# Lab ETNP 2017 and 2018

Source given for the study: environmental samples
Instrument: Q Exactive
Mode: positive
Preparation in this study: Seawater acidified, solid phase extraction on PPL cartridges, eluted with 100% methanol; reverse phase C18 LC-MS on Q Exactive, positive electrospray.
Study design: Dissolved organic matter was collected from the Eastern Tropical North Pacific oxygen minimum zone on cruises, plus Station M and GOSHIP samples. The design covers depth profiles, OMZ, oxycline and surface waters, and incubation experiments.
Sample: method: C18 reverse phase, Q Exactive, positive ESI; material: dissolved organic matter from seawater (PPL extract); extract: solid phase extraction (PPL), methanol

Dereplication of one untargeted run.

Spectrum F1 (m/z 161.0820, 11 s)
1) 79.0293 [13] "C4H3N2+ (C4H6N2 lost)"
2) 92.0494 [11] "C6H6N+ (C2H3N3 lost)"
3) 93.0448 [60] "C5H5N2+ (C3H4N2 lost)"
4) 95.0604 [19] "C5H7N2+ (C3H2N2 lost)"
5) 96.0444 [26]
6) 107.0604 [6] "C6H7N2+ (C2H2N2 lost)"
7) 108.0556 [7] "C5H6N3+ (C3H3N lost)"
8) 111.0555 [11]
9) 119.0604 [21] "C7H7N2+ (CH2N2 lost)"
10) 120.0556 [100] "C6H6N3+ (C2H3N lost)"
11) 121.0634 [28] "C6H7N3+•"
12) 134.0712 [20] "C7H8N3+ (HCN lost)"
13) 161.0823 [95] "C8H9N4+ (precursor)"
What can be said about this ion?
The ion is C8H9N4+. Confidence 0.97.

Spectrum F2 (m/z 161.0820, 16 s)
1) 79.0292 [13] "C4H3N2+ (C4H6N2 lost)"
2) 92.0495 [10] "C6H6N+ (C2H3N3 lost)"
3) 93.0448 [67] "C5H5N2+ (C3H4N2 lost)"
4) 95.0604 [18] "C5H7N2+ (C3H2N2 lost)"
5) 96.0444 [29]
6) 107.0605 [8] "C6H7N2+ (C2H2N2 lost)"
7) 108.0557 [7] "C5H6N3+ (C3H3N lost)"
8) 111.0552 [12]
9) 119.0604 [22] "C7H7N2+ (CH2N2 lost)"
10) 120.0557 [99] "C6H6N3+ (C2H3N lost)"
11) 121.0635 [28] "C6H7N3+•"
12) 134.0712 [18] "C7H8N3+ (HCN lost)"
13) 136.0508 [5]
14) 161.0823 [100] "C8H9N4+ (precursor)"
What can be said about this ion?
The ion is C8H9N4+. Confidence 0.97.

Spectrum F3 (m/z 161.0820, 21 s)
1) 79.0292 [13] "C4H3N2+ (C4H6N2 lost)"
2) 92.0494 [9] "C6H6N+ (C2H3N3 lost)"
3) 93.0448 [63] "C5H5N2+ (C3H4N2 lost)"
4) 94.0400 [4] "C4H4N3+ (C4H5N lost)"
5) 95.0604 [17] "C5H7N2+ (C3H2N2 lost)"
6) 96.0444 [27]
7) 108.0556 [7] "C5H6N3+ (C3H3N lost)"
8) 111.0554 [10]
9) 119.0604 [20] "C7H7N2+ (CH2N2 lost)"
10) 120.0557 [100] "C6H6N3+ (C2H3N lost)"
11) 121.0635 [24] "C6H7N3+•"
12) 134.0712 [19] "C7H8N3+ (HCN lost)"
13) 136.0502 [5]
14) 161.0822 [97] "C8H9N4+ (precursor)"
Annotation?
The ion is C8H9N4+. Confidence 0.97.

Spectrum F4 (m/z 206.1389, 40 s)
1) 88.0757 [25] "C4H10NO+"
2) 99.0441 [11] "C5H7O2+"
3) 112.0756 [13] "C6H10NO+ (C3H10O3 lost)"
4) 113.0596 [6] "C6H9O2+ (C3H11NO2 lost)"
5) 116.0705 [6] "C5H10NO2+ (C4H10O2 lost)"
6) 118.0862 [19] "C5H12NO2+ (C4H8O2 lost)"
7) 126.0914 [10] "C7H12NO+ (C2H8O3 lost)"
8) 128.0705 [6] "C6H10NO2+ (C3H10O2 lost)"
9) 132.1019 [29] "C6H14NO2+ (C3H6O2 lost)"
10) 156.1021 [9] "C8H14NO2+ (CH6O2 lost)"
11) 164.9203 [9]
12) 174.1125 [17] "C8H16NO3+ (CH4O lost)"
13) 188.1281 [19] "C9H18NO3+ (H2O lost)"
14) 206.1387 [100] "C9H20NO4+ (precursor)"
What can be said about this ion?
The ion is C9H20NO4+. Confidence 1.00.

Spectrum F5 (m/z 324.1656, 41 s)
1) 87.0441 [11] "C4H7O2+"
2) 88.0758 [12] "C4H10NO+"
3) 98.0600 [8] "C5H8NO+"
4) 116.0706 [7] "C5H10NO2+"
5) 130.0862 [33] "C6H12NO2+"
6) 139.0390 [6] "C7H7O3+"
7) 144.1018 [13] "C7H14NO2+"
8) 160.0971 [9] "C7H14NO3+"
9) 204.1230 [9] "C9H18NO4+"
10) 274.1286 [10] "C12H20NO6+ (CH6O2 lost)"
11) 288.1449 [11] "C13H22NO6+ (2 H2O lost)"
12) 292.1390 [15] "C12H22NO7+ (CH4O lost)"
13) 306.1548 [57] "C13H24NO7+ (H2O lost)"
14) 324.1654 [100] "C13H26NO8+ (precursor)"
Annotation?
Likely formula C13H25NO8 ([M+H]+, ion C13H26NO8+). Confidence 0.91.

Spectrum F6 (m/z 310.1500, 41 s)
1) 87.0440 [11] "C4H7O2+"
2) 88.0760 [7] "C4H10NO+"
3) 98.0601 [8] "C5H8NO+"
4) 116.0706 [17] "C5H10NO2+"
5) 127.0391 [7] "C6H7O3+"
6) 130.0863 [46] "C6H12NO2+"
7) 164.9205 [15]
8) 190.1069 [7] "C8H16NO4+"
9) 242.1022 [9] "C11H16NO5+ (CH8O3 lost)"
10) 260.1127 [12] "C11H18NO6+ (CH6O2 lost)"
11) 274.1289 [20] "C12H20NO6+ (2 H2O lost)"
12) 278.1235 [20] "C11H20NO7+ (CH4O lost)"
13) 292.1389 [81] "C12H22NO7+ (H2O lost)"
14) 310.1487 [100] "C12H24NO8+ (precursor)"
Best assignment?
Likely formula C12H23NO8 ([M+H]+, ion C12H24NO8+). Confidence 0.98.

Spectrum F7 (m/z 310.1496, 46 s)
1) 85.0285 [6] "C4H5O2+"
2) 87.0443 [17] "C4H7O2+"
3) 88.0758 [7] "C4H10NO+"
4) 98.0601 [13] "C5H8NO+"
5) 113.0601 [8] "C6H9O2+"
6) 116.0707 [19] "C5H10NO2+"
7) 130.0864 [48] "C6H12NO2+"
8) 139.0392 [6] "C7H7O3+"
9) 167.0338 [6] "C8H7O4+"
10) 260.1129 [15] "C11H18NO6+ (CH6O2 lost)"
11) 274.1289 [17] "C12H20NO6+ (2 H2O lost)"
12) 278.1231 [18] "C11H20NO7+ (CH4O lost)"
13) 292.1388 [83] "C12H22NO7+ (H2O lost)"
14) 310.1484 [100] "C12H24NO8+ (precursor)"
What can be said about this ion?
Likely formula C12H23NO8 ([M+H]+, ion C12H24NO8+). Confidence 0.97.

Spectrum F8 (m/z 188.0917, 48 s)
1) 82.0652 [12] "C5H8N+"
2) 83.0493 [32] "C5H7O+"
3) 84.0445 [37] "C4H6NO+"
4) 85.0285 [10] "C4H5O2+"
5) 86.0602 [7] "C4H8NO+"
6) 98.0600 [8] "C5H8NO+ (C3H6O3 lost)"
7) 110.0601 [20] "C6H8NO+ (C2H6O3 lost)"
8) 111.0441 [63] "C6H7O2+ (C2H7NO2 lost)"
9) 126.0550 [31] "C6H8NO2+ (C2H6O2 lost)"
10) 128.0706 [100] "C6H10NO2+ (C2H4O2 lost)"
11) 152.0704 [12] "C8H10NO2+ (2 H2O lost)"
12) 165.0452 [7]
13) 170.0812 [51] "C8H12NO3+ (H2O lost)"
14) 188.0919 [11] "C8H14NO4+ (precursor)"
What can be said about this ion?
The ion is C8H14NO4+. Likely class: Organooxygen compounds. Confidence 1.00.

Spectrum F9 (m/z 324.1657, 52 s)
1) 87.0441 [15] "C4H7O2+"
2) 88.0757 [11] "C4H10NO+"
3) 98.0600 [12] "C5H8NO+"
4) 116.0706 [11] "C5H10NO2+"
5) 130.0863 [47] "C6H12NO2+"
6) 144.1020 [14] "C7H14NO2+"
7) 160.0968 [14] "C7H14NO3+"
8) 172.0971 [8] "C8H14NO3+"
9) 204.1232 [11] "C9H18NO4+"
10) 274.1283 [11] "C12H20NO6+ (CH6O2 lost)"
11) 288.1444 [15] "C13H22NO6+ (2 H2O lost)"
12) 292.1393 [22] "C12H22NO7+ (CH4O lost)"
13) 306.1547 [74] "C13H24NO7+ (H2O lost)"
14) 324.1659 [100] "C13H26NO8+ (precursor)"
What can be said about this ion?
The ion is C13H26NO8+. Confidence 1.00.

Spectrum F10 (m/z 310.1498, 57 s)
1) 84.0446 [11] "C4H6NO+"
2) 85.0285 [17] "C4H5O2+"
3) 98.0602 [9] "C5H8NO+"
4) 99.0442 [14] "C5H7O2+"
5) 111.0438 [10] "C6H7O2+"
6) 116.0707 [82] "C5H10NO2+"
7) 127.0390 [15] "C6H7O3+"
8) 134.0813 [14] "C5H12NO3+"
9) 224.0918 [12] "C11H14NO4+ (CH10O4 lost)"
10) 242.1028 [16] "C11H16NO5+ (CH8O3 lost)"
11) 260.1130 [29] "C11H18NO6+ (CH6O2 lost)"
12) 274.1289 [34] "C12H20NO6+ (2 H2O lost)"
13) 278.1230 [34] "C11H20NO7+ (CH4O lost)"
14) 292.1390 [100] "C12H22NO7+ (H2O lost)"
Which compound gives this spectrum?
The ion is C12H24NO8+. Confidence 1.00.

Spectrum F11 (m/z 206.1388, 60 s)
1) 84.0809 [10] "C5H10N+"
2) 88.0757 [10] "C4H10NO+"
3) 98.0601 [19] "C5H8NO+"
4) 100.0757 [11] "C5H10NO+"
5) 112.0757 [34] "C6H10NO+ (C3H10O3 lost)"
6) 114.0550 [18]
7) 116.0707 [7] "C5H10NO2+ (C4H10O2 lost)"
8) 118.0863 [100] "C5H12NO2+ (C4H8O2 lost)"
9) 126.0548 [7] "C6H8NO2+ (C3H12O2 lost)"
10) 142.0865 [9] "C7H12NO2+ (C2H8O2 lost)"
11) 156.0656 [21]
12) 156.1019 [7] "C8H14NO2+ (CH6O2 lost)"
13) 174.1125 [56] "C8H16NO3+ (CH4O lost)"
14) 206.1386 [31] "C9H20NO4+ (precursor)"
Annotation?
The ion is C9H20NO4+. Confidence 0.94.

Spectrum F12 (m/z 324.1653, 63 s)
1) 85.0284 [18] "C4H5O2+"
2) 87.0440 [31] "C4H7O2+"
3) 98.0601 [20] "C5H8NO+"
4) 99.0443 [12] "C5H7O2+"
5) 116.0706 [16] "C5H10NO2+"
6) 127.0392 [13] "C6H7O3+"
7) 130.0863 [100] "C6H12NO2+"
8) 131.0706 [13] "C6H11O3+"
9) 146.0813 [24] "C6H12NO3+"
10) 256.1190 [14] "C12H18NO5+ (CH8O3 lost)"
11) 274.1296 [26] "C12H20NO6+ (CH6O2 lost)"
12) 279.0940 [26]
13) 292.1398 [46] "C12H22NO7+ (CH4O lost)"
14) 306.1557 [66] "C13H24NO7+ (H2O lost)"
Best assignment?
Likely formula C13H25NO8 ([M+H]+, ion C13H26NO8+). Confidence 0.89.

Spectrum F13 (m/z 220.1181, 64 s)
1) 82.0654 [10] "C5H8N+"
2) 83.0493 [35] "C5H7O+"
3) 84.0445 [34] "C4H6NO+"
4) 85.0285 [29] "C4H5O2+"
5) 110.0601 [28] "C6H8NO+"
6) 111.0441 [62] "C6H7O2+"
7) 126.0549 [41] "C6H8NO2+ (C3H10O3 lost)"
8) 128.0706 [85] "C6H10NO2+ (C3H8O3 lost)"
9) 129.0547 [13] "C6H9O3+ (C3H9NO2 lost)"
10) 152.0705 [17] "C8H10NO2+ (CH8O3 lost)"
11) 170.0812 [100] "C8H12NO3+ (CH6O2 lost)"
12) 188.0918 [34] "C8H14NO4+ (CH4O lost)"
13) 188.1279 [18]
14) 202.1080 [11] "C9H16NO4+ (H2O lost)"
Best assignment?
Likely formula C9H17NO5 ([M+H]+, ion C9H18NO5+). Confidence 0.99.

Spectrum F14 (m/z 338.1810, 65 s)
1) 85.0285 [21] "C4H5O2+"
2) 87.0441 [21] "C4H7O2+"
3) 88.0759 [38] "C4H10NO+"
4) 98.0602 [36] "C5H8NO+"
5) 112.0758 [24] "C6H10NO+"
6) 118.0865 [20] "C5H12NO2+"
7) 130.0861 [27] "C6H12NO2+"
8) 144.1017 [48] "C7H14NO2+"
9) 146.0814 [19] "C6H12NO3+"
10) 160.0968 [100] "C7H14NO3+"
11) 174.1121 [31] "C8H16NO3+"
12) 288.1442 [33] "C13H22NO6+ (CH6O2 lost)"
13) 306.1553 [52] "C13H24NO7+ (CH4O lost)"
14) 320.1714 [84] "C14H26NO7+ (H2O lost)"
Identity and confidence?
The ion is C14H28NO8+. Likely class: Organooxygen compounds. Confidence 1.00.

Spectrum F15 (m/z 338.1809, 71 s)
1) 85.0287 [18] "C4H5O2+"
2) 88.0759 [32] "C4H10NO+"
3) 98.0600 [28] "C5H8NO+"
4) 112.0757 [16] "C6H10NO+"
5) 118.0862 [35] "C5H12NO2+"
6) 130.0865 [27] "C6H12NO2+"
7) 131.0704 [17] "C6H11O3+"
8) 142.0863 [19] "C7H12NO2+"
9) 144.1023 [69] "C7H14NO2+"
10) 160.0971 [100] "C7H14NO3+"
11) 288.1455 [21]
12) 306.1544 [68] "C13H24NO7+ (CH4O lost)"
13) 320.1713 [99] "C14H26NO7+ (H2O lost)"
14) 321.1101 [16]
Best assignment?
The ion is C14H28NO8+. Likely class: Organooxygen compounds. Confidence 1.00.

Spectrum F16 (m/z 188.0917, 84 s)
1) 83.0493 [6] "C5H7O+"
2) 84.0446 [8] "C4H6NO+"
3) 86.0601 [15] "C4H8NO+"
4) 96.0443 [12] "C5H6NO+ (C3H8O3 lost)"
5) 98.0601 [5] "C5H8NO+ (C3H6O3 lost)"
6) 110.0600 [4] "C6H8NO+ (C2H6O3 lost)"
7) 111.0441 [20] "C6H7O2+ (C2H7NO2 lost)"
8) 114.0550 [34] "C5H8NO2+ (C3H6O2 lost)"
9) 126.0551 [6] "C6H8NO2+ (C2H6O2 lost)"
10) 128.0706 [100] "C6H10NO2+ (C2H4O2 lost)"
11) 146.0812 [56] "C6H12NO3+ (C2H2O lost)"
12) 156.0655 [29] "C7H10NO3+ (CH4O lost)"
13) 170.0813 [13] "C8H12NO3+ (H2O lost)"
14) 188.0920 [11] "C8H14NO4+ (precursor)"
Which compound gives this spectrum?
The ion is C8H14NO4+. Likely class: Organooxygen compounds. Confidence 1.00.

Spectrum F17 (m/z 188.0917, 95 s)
1) 84.0445 [6] "C4H6NO+"
2) 86.0601 [18] "C4H8NO+"
3) 96.0444 [14] "C5H6NO+ (C3H8O3 lost)"
4) 111.0441 [9] "C6H7O2+ (C2H7NO2 lost)"
5) 114.0550 [43] "C5H8NO2+ (C3H6O2 lost)"
6) 126.0549 [6] "C6H8NO2+ (C2H6O2 lost)"
7) 128.0706 [100] "C6H10NO2+ (C2H4O2 lost)"
8) 146.0812 [73] "C6H12NO3+ (C2H2O lost)"
9) 156.0655 [39] "C7H10NO3+ (CH4O lost)"
10) 170.0814 [6] "C8H12NO3+ (H2O lost)"
11) 188.0918 [13] "C8H14NO4+ (precursor)"
What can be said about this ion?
The ion is C8H14NO4+. Likely class: Organooxygen compounds. Confidence 1.00.

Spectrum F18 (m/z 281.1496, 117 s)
1) 245.1287 [24] "C14H17N2O2+ (2 H2O lost)"
2) 263.1033 [2]
3) 263.1392 [24] "C14H19N2O3+ (H2O lost)"
4) 281.1497 [100] "C14H21N2O4+ (precursor)"
What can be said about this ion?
The ion is C14H21N2O4+. Confidence 0.99.
Structure candidates for C14H20N2O4 [M+H]+, most likely first: NCCCC(NC(Cc1ccccc1)C(=O)O)C(=O)O 0.16 | 2,5-bis(propylamino)terephthalic acid, CCCNc1cc(C(=O)O)c(NCCC)cc1C(=O)O 0.09 | other 0.75

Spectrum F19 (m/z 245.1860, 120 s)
1) 83.0855 [4] "C6H11+"
2) 100.1121 [91] "C6H14N+"
3) 117.1386 [6] "C6H17N2+"
4) 209.1651 [23] "C12H21N2O+ (2 H2O lost)"
5) 210.1490 [4] "C12H20NO2+ (H2O + NH3 lost)"
6) 227.1755 [9] "C12H23N2O2+ (H2O lost)"
7) 245.1863 [100] "C12H25N2O3+ (precursor)"
Best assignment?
Likely formula C12H24N2O3 ([M+H]+, ion C12H25N2O3+). Confidence 0.99.
Structure candidates for C12H24N2O3 [M+H]+, most likely first: 6-(6-aminohexylamino)-6-oxohexanoic acid, NCCCCCCNC(=O)CCCCC(=O)O (in silico) 0.22 | other 0.78

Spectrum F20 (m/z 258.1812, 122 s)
1) 96.0808 [10] "C6H10N+"
2) 100.0757 [5] "C5H10NO+"
3) 111.0442 [5] "C6H7O2+"
4) 114.0914 [100] "C6H12NO+"
5) 128.0706 [14] "C6H10NO2+"
6) 131.1180 [8] "C6H15N2O+"
7) 206.1176 [8]
8) 224.1283 [13]
9) 241.1548 [33] "C12H21N2O3+ (NH3 lost)"
10) 258.1809 [13] "C12H24N3O3+ (precursor)"
Identity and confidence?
Likely formula C12H23N3O3 ([M+H]+, ion C12H24N3O3+). Confidence 0.97.
Structure candidates for C12H23N3O3 [M+H]+, most likely first: NC(=O)CCCCCNC(=O)CCCCC(N)=O (in silico) 0.18 | other 0.82

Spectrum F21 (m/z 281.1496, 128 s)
1) 245.1286 [29] "C14H17N2O2+ (2 H2O lost)"
2) 263.1036 [2]
3) 263.1391 [22] "C14H19N2O3+ (H2O lost)"
4) 264.1236 [1] "C14H18NO4+ (NH3 lost)"
5) 281.1492 [100] "C14H21N2O4+ (precursor)"
What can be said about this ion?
The ion is C14H21N2O4+. Confidence 0.99.
Structure candidates for C14H20N2O4 [M+H]+, most likely first: NCCCC(NC(Cc1ccccc1)C(=O)O)C(=O)O 0.16 | 2,5-bis(propylamino)terephthalic acid, CCCNc1cc(C(=O)O)c(NCCC)cc1C(=O)O 0.09 | other 0.75

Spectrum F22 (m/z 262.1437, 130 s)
1) 126.0554 [1] "C6H8NO2+"
2) 152.0710 [2] "C8H10NO2+"
3) 158.0969 [1] "C11H12N+"
4) 172.1122 [1] "C12H14N+ (C3H6O3 lost)"
5) 176.1065 [1] "C11H14NO+ (C4H6O2 lost)"
6) 188.0696 [1]
7) 188.1062 [1] "C12H14NO+ (C3H6O2 lost)"
8) 202.0865 [1] "C12H12NO2+ (C3H8O lost)"
9) 202.1229 [1] "C13H16NO+ (C2H4O2 lost)"
10) 216.1026 [1] "C13H14NO2+ (C2H6O lost)"
11) 216.1385 [1] "C14H18NO+ (CH2O2 lost)"
12) 244.0969 [1]
13) 244.1334 [3] "C15H18NO2+ (H2O lost)"
14) 262.1443 [100] "C15H20NO3+ (precursor)"
Annotation?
The ion is C15H20NO3+. Confidence 0.99.
Structure candidates for C15H19NO3 [M+H]+, most likely first: Psganpene A, CC1=C2CC3(C)C(=CC(O)C(O)C3C)C=C2NC1=O 0.07 | CC1=C2CC34OC3(C)CC3NC34C(C)CC2OC1=O 0.05 | Sterostrein N, CC1(C)CC2C(O)(C1)C(=O)c1cnccc1C2(C)O 0.04 | Lepidamine, CC1CC(=O)C(N)=C2C(=O)C(=O)C3C(C3(C)C)C21C 0.04 | other 0.80

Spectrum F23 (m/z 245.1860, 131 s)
1) 83.0857 [5] "C6H11+"
2) 100.1121 [100] "C6H14N+"
3) 117.1387 [7] "C6H17N2+"
4) 209.1650 [22] "C12H21N2O+ (2 H2O lost)"
5) 210.1489 [4] "C12H20NO2+ (H2O + NH3 lost)"
6) 227.1756 [11] "C12H23N2O2+ (H2O lost)"
7) 245.1863 [98] "C12H25N2O3+ (precursor)"
What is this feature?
Likely formula C12H24N2O3 ([M+H]+, ion C12H25N2O3+). Confidence 0.99.
Structure candidates for C12H24N2O3 [M+H]+, most likely first: 6-(6-aminohexylamino)-6-oxohexanoic acid, NCCCCCCNC(=O)CCCCC(=O)O (in silico) 0.22 | other 0.78

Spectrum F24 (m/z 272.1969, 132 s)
1) 83.0857 [6] "C6H11+"
2) 100.1121 [100] "C6H14N+"
3) 128.0707 [6] "C6H10NO2+"
4) 128.1071 [8] "C7H14NO+"
5) 209.1648 [29] "C12H21N2O+ (CH5NO2 lost)"
6) 227.1755 [17] "C12H23N2O2+ (CH3NO lost)"
7) 244.2018 [13] "C12H26N3O2+ (CO lost)"
8) 254.1853 [6]
9) 255.1707 [11] "C13H23N2O3+ (NH3 lost)"
10) 272.1964 [66] "C13H26N3O3+ (precursor)"
Identity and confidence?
Likely formula C13H25N3O3 ([M+H]+, ion C13H26N3O3+). Confidence 0.80.

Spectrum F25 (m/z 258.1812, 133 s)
1) 96.0808 [11] "C6H10N+"
2) 100.0752 [9] "C5H10NO+"
3) 111.0441 [8] "C6H7O2+"
4) 114.0914 [100] "C6H12NO+"
5) 128.0707 [15] "C6H10NO2+"
6) 131.1178 [7] "C6H15N2O+"
7) 206.1178 [9]
8) 224.1290 [11]
9) 241.1269 [13]
10) 241.1551 [35] "C12H21N2O3+ (NH3 lost)"
What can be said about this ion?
Likely formula C12H23N3O3 ([M+H]+, ion C12H24N3O3+). Confidence 0.96.
Structure candidates for C12H23N3O3 [M+H]+, most likely first: NC(=O)CCCCCNC(=O)CCCCC(N)=O (in silico) 0.18 | other 0.82

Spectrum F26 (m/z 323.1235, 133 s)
1) 110.0603 [4] "C6H8NO+"
2) 143.0865 [5] "C11H11+"
3) 216.1023 [4] "C13H14NO2+"
4) 232.0965 [4] "C13H14NO3+ (C2H5NO3 lost)"
5) 260.0930 [4]
6) 261.1232 [8] "C14H17N2O3+ (CH2O3 lost)"
7) 263.1013 [5]
8) 277.1182 [17] "C14H17N2O4+ (CH2O2 lost)"
9) 279.1317 [4]
10) 287.1015 [5]
11) 305.1127 [34] "C15H17N2O5+ (H2O lost)"
12) 305.1508 [13]
13) 306.0979 [8] "C15H16NO6+ (NH3 lost)"
14) 323.1241 [100] "C15H19N2O6+ (precursor)"
Which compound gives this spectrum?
The ion is C15H19N2O6+. Confidence 0.99.

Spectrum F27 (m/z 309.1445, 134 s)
1) 136.0756 [3] "C8H10NO+"
2) 204.1025 [4] "C12H14NO2+"
3) 246.1117 [4] "C14H16NO3+ (CH5NO2 lost)"
4) 247.1446 [4] "C14H19N2O2+ (CH2O3 lost)"
5) 249.1238 [5] "C13H17N2O3+ (C2H4O2 lost)"
6) 263.1029 [6] "C13H15N2O4+ (C2H6O lost)"
7) 263.1377 [4]
8) 273.1226 [4] "C15H17N2O3+ (2 H2O lost)"
9) 274.0721 [4]
10) 291.0981 [17]
11) 291.1341 [22] "C15H19N2O4+ (H2O lost)"
12) 292.0822 [6]
13) 292.1201 [5]
14) 309.1460 [100] "C15H21N2O5+ (precursor)"
Best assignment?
The ion is C15H21N2O5+. Confidence 0.99.

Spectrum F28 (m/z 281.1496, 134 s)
1) 124.0758 [2] "C7H10NO+"
2) 163.0868 [1] "C9H11N2O+"
3) 176.1065 [2] "C11H14NO+"
4) 190.0860 [1] "C11H12NO2+ (C3H9NO2 lost)"
5) 207.1141 [3]
6) 219.1134 [1] "C12H15N2O2+ (C2H6O2 lost)"
7) 219.1503 [1]
8) 235.1077 [2] "C12H15N2O3+ (C2H6O lost)"
9) 245.1285 [16] "C14H17N2O2+ (2 H2O lost)"
10) 263.1032 [6]
11) 263.1393 [18] "C14H19N2O3+ (H2O lost)"
12) 264.0862 [2]
13) 264.1226 [1] "C14H18NO4+ (NH3 lost)"
14) 281.1508 [100] "C14H21N2O4+ (precursor)"
What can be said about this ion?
The ion is C14H21N2O4+. Confidence 0.99.
Structure candidates for C14H20N2O4 [M+H]+, most likely first: NCCCC(NC(Cc1ccccc1)C(=O)O)C(=O)O 0.16 | 2,5-bis(propylamino)terephthalic acid, CCCNc1cc(C(=O)O)c(NCCC)cc1C(=O)O 0.09 | other 0.75

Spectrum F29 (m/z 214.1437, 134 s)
1) 86.0965 [68] "C5H12N+"
2) 87.0804 [7] "C5H11O+"
3) 95.0492 [17] "C6H7O+"
4) 100.0755 [7] "C5H10NO+"
5) 111.0441 [10] "C6H7O2+"
6) 112.0753 [6] "C6H10NO+"
7) 128.0706 [16] "C6H10NO2+ (C5H10O lost)"
8) 140.0706 [14] "C7H10NO2+ (C4H10O lost)"
9) 141.0005 [27]
10) 158.0270 [16]
11) 168.1384 [25] "C10H18NO+ (CH2O2 lost)"
12) 186.1488 [33] "C10H20NO2+ (CO lost)"
13) 196.1331 [54] "C11H18NO2+ (H2O lost)"
14) 214.1433 [100] "C11H20NO3+ (precursor)"
What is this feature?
The ion is C11H20NO3+. Confidence 1.00.

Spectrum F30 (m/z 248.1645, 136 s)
1) 98.0965 [6] "C6H12N+"
2) 113.0600 [1] "C6H9O2+"
3) 115.0391 [2]
4) 116.1070 [10] "C6H14NO+"
5) 148.1124 [1] "C10H14N+"
6) 173.0807 [1]
7) 202.1234 [1] "C13H16NO+ (C2H6O lost)"
8) 206.1178 [2] "C12H16NO2+ (C3H6 lost)"
9) 230.1177 [1]
10) 230.1546 [1] "C15H20NO+ (H2O lost)"
11) 248.1648 [100] "C15H22NO2+ (precursor)"
Annotation?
The ion is C15H22NO2+. Confidence 0.98.
